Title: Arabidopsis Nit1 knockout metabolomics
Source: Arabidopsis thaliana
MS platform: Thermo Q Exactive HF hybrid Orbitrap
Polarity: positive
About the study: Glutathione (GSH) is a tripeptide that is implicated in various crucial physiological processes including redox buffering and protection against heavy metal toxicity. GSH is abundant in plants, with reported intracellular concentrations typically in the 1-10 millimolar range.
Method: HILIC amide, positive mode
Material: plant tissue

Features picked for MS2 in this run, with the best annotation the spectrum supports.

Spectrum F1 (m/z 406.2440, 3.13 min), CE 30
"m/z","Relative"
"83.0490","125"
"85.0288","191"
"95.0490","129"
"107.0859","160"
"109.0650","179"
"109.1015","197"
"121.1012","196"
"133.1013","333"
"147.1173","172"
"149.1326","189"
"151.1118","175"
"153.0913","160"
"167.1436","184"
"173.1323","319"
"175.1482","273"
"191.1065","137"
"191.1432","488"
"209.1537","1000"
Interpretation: C19H36NO8+; most likely C19H32O8 as [M+NH4]+. No structure assigned. Class: Prenol lipids.
Annotated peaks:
- 209.1537: C13H21O2+
- 191.1432: C13H19O+
- 191.1065: C12H15O2+
- 175.1482: C13H19+
- 173.1323: C13H17+
- 167.1436: C11H19O+
- 153.0913: C9H13O2+
- 151.1118: C10H15O+
- 149.1326: C11H17+
- 147.1173: C11H15+
- 133.1013: C10H13+
- 121.1012: C9H13+
- 109.1015: C8H13+
- 109.0650: C7H9O+
- 107.0859: C8H11+
- 95.0490: C6H7O+
- 85.0288: C4H5O2+
- 83.0490: C5H7O+

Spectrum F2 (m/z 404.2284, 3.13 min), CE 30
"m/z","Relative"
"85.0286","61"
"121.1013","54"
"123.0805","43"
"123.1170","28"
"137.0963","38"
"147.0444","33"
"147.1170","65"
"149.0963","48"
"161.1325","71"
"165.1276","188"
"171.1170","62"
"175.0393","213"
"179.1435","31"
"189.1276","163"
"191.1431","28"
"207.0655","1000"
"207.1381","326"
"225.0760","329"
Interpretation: C19H34NO8+; most likely C19H30O8 as [M+NH4]+. No structure assigned.
Annotated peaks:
- 207.1381: C13H19O2+
- 207.0655: C11H11O4+
- 189.1276: C13H17O+
- 175.0393: C10H7O3+
- 171.1170: C13H15+
- 165.1276: C11H17O+
- 161.1325: C12H17+
- 149.0963: C10H13O+
- 147.1170: C11H15+
- 123.0805: C8H11O+
- 121.1013: C9H13+
- 85.0286: C4H5O2+

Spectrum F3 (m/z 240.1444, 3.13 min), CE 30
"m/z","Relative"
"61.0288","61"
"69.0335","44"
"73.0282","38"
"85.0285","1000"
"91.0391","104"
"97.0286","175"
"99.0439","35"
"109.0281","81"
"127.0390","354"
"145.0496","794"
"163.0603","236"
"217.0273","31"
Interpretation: C9H22NO6+; most likely C9H18O6 as [M+NH4]+. No structure assigned.
Annotated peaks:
- 163.0603: C6H11O5+ (loss of C3H11NO)
- 145.0496: C6H9O4+ (loss of C3H13NO2)
- 127.0390: C6H7O3+
- 109.0281: C6H5O2+
- 97.0286: C5H5O2+
- 91.0391: C3H7O3+
- 85.0285: C4H5O2+
- 69.0335: C4H5O+
- 61.0288: C2H5O2+
Chance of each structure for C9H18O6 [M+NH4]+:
- 2-(hydroxymethyl)-6-propan-2-yloxyoxane-3,4,5-triol, CC(C)OC1OC(CO)C(O)C(O)C1O, p=39%
- 2-(hydroxymethyl)-6-propoxyoxane-3,4,5-triol, CCCOC1OC(CO)C(O)C(O)C1O, p=22%
- none of these, p=39%

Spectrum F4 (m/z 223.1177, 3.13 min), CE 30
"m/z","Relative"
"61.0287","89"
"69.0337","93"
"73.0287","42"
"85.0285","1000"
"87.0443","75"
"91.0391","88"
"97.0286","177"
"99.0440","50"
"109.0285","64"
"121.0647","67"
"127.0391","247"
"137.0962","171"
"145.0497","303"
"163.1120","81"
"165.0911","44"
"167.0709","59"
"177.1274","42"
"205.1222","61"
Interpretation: C9H19O6+; most likely C9H18O6 as [M+H]+. No structure assigned. Class: Organooxygen compounds.
Annotated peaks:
- 145.0497: C6H9O4+ (loss of C3H10O2)
- 127.0391: C6H7O3+ (loss of C3H12O3)
- 121.0647: C8H9O+
- 109.0285: C6H5O2+
- 99.0440: C5H7O2+
- 97.0286: C5H5O2+
- 91.0391: C3H7O3+
- 87.0443: C4H7O2+
- 85.0285: C4H5O2+
- 73.0287: C3H5O2+
- 69.0337: C4H5O+
- 61.0287: C2H5O2+
Chance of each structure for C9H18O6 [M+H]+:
- 2-(hydroxymethyl)-6-propan-2-yloxyoxane-3,4,5-triol, CC(C)OC1OC(CO)C(O)C(O)C1O, p=14%
- 2-(hydroxymethyl)-6-propoxyoxane-3,4,5-triol, CCCOC1OC(CO)C(O)C(O)C1O, p=6%
- none of these, p=80%

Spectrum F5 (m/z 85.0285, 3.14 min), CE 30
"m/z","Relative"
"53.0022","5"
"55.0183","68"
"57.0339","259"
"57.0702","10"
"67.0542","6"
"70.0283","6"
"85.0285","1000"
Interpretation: Ion formula C4H5O2+; adduct and structure open.
Annotated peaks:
- 85.0285: precursor
- 57.0339: C3H5O+ (loss of CO)
- 55.0183: C3H3O+ (loss of CH2O)

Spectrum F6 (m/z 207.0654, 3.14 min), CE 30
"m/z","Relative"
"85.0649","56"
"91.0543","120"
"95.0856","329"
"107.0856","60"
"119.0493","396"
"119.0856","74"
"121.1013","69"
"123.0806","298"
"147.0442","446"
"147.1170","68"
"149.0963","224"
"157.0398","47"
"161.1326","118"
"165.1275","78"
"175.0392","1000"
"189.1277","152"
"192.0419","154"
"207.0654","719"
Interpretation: Ion formula C11H11O4+; adduct and structure open. Possibly formed in the source.
Annotated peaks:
- 207.0654: precursor
- 192.0419: C10H8O4+•
- 175.0392: C10H7O3+ (loss of CH4O)
- 147.0442: C9H7O2+ (loss of C2H4O2)
- 123.0806: C8H11O+ (loss of C3O3)
- 119.0856: C9H11+ (loss of C2O4)
- 119.0493: C8H7O+ (loss of C3H4O3)
- 107.0856: C8H11+ (loss of C3O4)
- 91.0543: C7H7+

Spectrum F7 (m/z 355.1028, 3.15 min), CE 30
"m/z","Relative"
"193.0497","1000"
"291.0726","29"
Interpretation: Ion formula C16H19O9+; adduct and structure open.
Annotated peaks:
- 193.0497: C10H9O4+

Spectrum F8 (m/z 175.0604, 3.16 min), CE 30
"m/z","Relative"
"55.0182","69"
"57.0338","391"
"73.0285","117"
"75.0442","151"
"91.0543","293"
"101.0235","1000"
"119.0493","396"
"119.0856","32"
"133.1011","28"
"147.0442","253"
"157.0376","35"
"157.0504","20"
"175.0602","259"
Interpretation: Ion formula C7H11O5+; adduct and structure open.
Annotated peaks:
- 175.0602: precursor
- 101.0235: C4H5O3+ (loss of C3H6O2)
- 75.0442: C3H7O2+
- 73.0285: C3H5O2+
- 57.0338: C3H5O+
- 55.0182: C3H3O+
Chance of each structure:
- 4-(3,3-dihydroxypropoxy)-4-oxobutanoic acid, O=C(O)CCC(=O)OCCC(O)O as [M+H-H2O]+, p=30%
- 4-(2,3-dihydroxypropoxy)-4-oxobutanoic acid, O=C(O)CCC(=O)OCC(O)CO as [M+H-H2O]+, p=12%
- 2-(hydroxymethyl)-1,4-dioxocane-5,8-dione, O=C1CCC(=O)OC(CO)CO1 as [M+H]+, p=7%
- none of these, p=51%
